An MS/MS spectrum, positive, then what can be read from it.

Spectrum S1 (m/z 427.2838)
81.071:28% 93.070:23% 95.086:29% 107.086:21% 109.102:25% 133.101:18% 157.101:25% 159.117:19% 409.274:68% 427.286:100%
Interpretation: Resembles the [M+H-H2O]+ spectrum of 9-acetyl-17-hydroxy-10,14-dimethyl-20-oxahexacyclo[11.9.0.0<2,10>.0<4,9>.0<14, 19>.0<19,21>]docosane (CC(=O)C12CCCCC1CC1C3CC4OC45CC(O)CCC5(C)C3CCC12C, m/z 369.2788); the precursor differs by +C2H2O2. That gives C27H39O4+. The link is tentative. tR 226 s.
Peaks:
  81.071: C6H9+
  93.070: C7H9+
  95.086: C7H11+
  107.086: C8H11+
  109.102: C8H13+
  133.101: C10H13+
  157.101: C12H13+
  159.117: C12H15+
  409.274: C27H37O3+ (H2O lost)
  427.286: C27H39O4+ (precursor)

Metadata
Organism or sample type: Rattus norvegicus
Instrument: Q Exactive
Sleep: ad libitum
Latitude and longitude as deposited: 42.06 N, 87.67 W
Material: feces
Time: time point 4
Treatment: prebiotic diet (GOS and polydextrose)
Method: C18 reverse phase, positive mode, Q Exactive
Extract: methanol-water methanol-water (1:1)
Strain: Sprague Dawley
Title: ONR Primary - Stool and Plasma
